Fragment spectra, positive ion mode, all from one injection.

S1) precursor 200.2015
55.9348, 4 / 57.0702, 5 C4H9+ / 67.0793, 2 / 71.0493, 6 C4H7O+ / 74.0965, 9 C4H12N+ / 88.0760, 15 C4H10NO+ / 130.1593, 28 C8H20N+ loss of C4H6O / 144.1385, 16 C8H18NO+ loss of C4H8 / 200.2013, 100 C12H26NO+ precursor
What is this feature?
Ion C12H26NO+, likely [M+H]+ of C12H25NO; structure open. (p = 0.99). RT 6.9 min.
Possible structures for C12H25NO [M+H]+ (probability): N,N-dibutylbutanamide, CCCCN(CCCC)C(=O)CCC, p=0.47; none of these, p=0.53

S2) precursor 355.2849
57.0702, 38 C4H9+ / 69.0700, 45 C5H9+ / 71.0857, 38 C5H11+ / 81.0701, 49 C6H9+ / 83.0857, 41 C6H11+ / 85.1013, 41 C6H13+ / 95.0858, 54 C7H11+ / 97.1012, 45 C7H13+ / 299.2590, 52 C18H35O3+ loss of C3H4O / 355.2852, 100 C21H39O4+ precursor
Which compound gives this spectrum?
The ion is C21H39O4+. (p = 1.00). RT 7.5 min.

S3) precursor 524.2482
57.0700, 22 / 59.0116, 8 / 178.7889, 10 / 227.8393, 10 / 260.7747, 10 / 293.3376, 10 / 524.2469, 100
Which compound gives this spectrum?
Not annotated. RT 8.5 min.

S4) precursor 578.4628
57.0338, 13 C3H5O+ / 57.0701, 22 C4H9+ / 69.0698, 9 C5H9+ / 71.0855, 12 C5H11+ / 81.0698, 13 C6H9+ / 85.1013, 9 C6H13+ / 95.0856, 15 C7H11+ / 121.1014, 9 C9H13+ / 213.1488, 26 C12H21O3+ / 313.2730, 100 C19H37O3+
What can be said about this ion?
Ion C31H64NO8+, likely [M+NH4]+ of C31H60O8; structure open. (p = 0.97). RT 8.8 min.

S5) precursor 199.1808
55.0545, 6 C4H7+ / 72.0444, 7 C3H6NO+ / 74.0964, 100 C4H12N+ / 84.0026, 5 / 100.0758, 29 C5H10NO+ loss of C6H13N / 143.1397, 5 / 170.1926, 4 / 199.1806, 26 C11H23N2O+ precursor
What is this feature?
Ion C11H23N2O+, likely [M+H]+ of C11H22N2O; structure open. Class: Organic carbonic acids and derivatives. (p = 0.95). RT 8.8 min.
Possible structures for C11H22N2O [M+H]+ (probability): 3-cyclohexyl-1,1-diethylurea, CCN(CC)C(=O)NC1CCCCC1, p=0.20; none of these, p=0.80

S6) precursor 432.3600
69.0335, 8 C4H5O+ / 95.0856, 5 C7H11+ / 105.0699, 28 C8H9+ / 121.0651, 10 C8H9O+ / 122.0730, 5 / 123.0805, 6 C8H11O+ / 150.0683, 21 C9H10O2+• / 151.0757, 75 C9H11O2+ / 191.1074, 18 C12H15O2+ / 414.3492, 100 C26H44N3O+ loss of H2O
Best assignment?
C26H46N3O2+ fits the precursor and fragments; [M+H]+ of C26H45N3O2. Structure not assigned. RT 8.9 min.

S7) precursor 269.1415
57.0700, 6 C4H9+ / 86.0964, 100 C5H12N+ / 120.0576, 43 C5H11ClN+ / 128.1052, 7 / 137.8268, 7 / 233.1647, 15 C14H21N2O+ loss of HCl / 251.2022, 8 / 255.8661, 6 / 263.3194, 7 / 269.1407, 31 C14H22ClN2O+ precursor
What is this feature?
Ion C14H22ClN2O+, likely [M+H]+ of C14H21ClN2O; structure open. (p = 0.97). RT 9.0 min.

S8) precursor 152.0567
61.9098, 2 / 71.0181, 2 / 75.0374, 2 / 100.0657, 2 / 110.0348, 9 C4H4N3O+ loss of CH2N2 / 128.0455, 3 / 134.0597, 4 / 135.0302, 13 C5H3N4O+ loss of NH3 / 143.1186, 2 / 152.0566, 100 C5H6N5O+ precursor
Identity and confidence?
The ion is C5H6N5O+. Class: Imidazopyrimidines. (p = 1.00). RT 9.3 min.

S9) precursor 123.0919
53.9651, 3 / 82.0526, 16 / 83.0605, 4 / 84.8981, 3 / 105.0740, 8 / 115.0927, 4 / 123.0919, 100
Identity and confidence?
No confident match or formula. RT 9.7 min.

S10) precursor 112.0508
69.0449, 5 C3H5N2+ loss of HNCO / 70.0653, 2 / 71.0605, 4 / 80.0372, 1 / 94.0403, 1 C4H4N3+ loss of H2O / 95.0241, 14 C4H3N2O+ loss of NH3 / 95.0605, 2 / 112.0507, 100 C4H6N3O+ precursor
Which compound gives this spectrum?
Ion C4H6N3O+, likely [M+H]+ of C4H5N3O; structure open. (p = 0.99). RT 9.8 min.
Possible structures for C4H5N3O [M+H]+ (probability): Cytosine, N=c1ccnc(O)[nH]1, p=0.33; Isocytosine, Nc1nc(=O)cc[nH]1, p=0.07; 4-methanimidoyl-1,3-dihydroimidazol-2-one, N=Cc1c[nH]c(=O)[nH]1, p=0.03; 2,4-dihydro-1,2,4-triazepin-3-one, O=C1NC=CC=NN1, p=0.03; none of these, p=0.54

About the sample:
Sample origin: Mus musculus
Instrument: Q Exactive
Method: Q Exactive
Material: feces
Strain: C57BL/6J
Study: Hyperglycemic Gut Antibiotic Resilience
Accession: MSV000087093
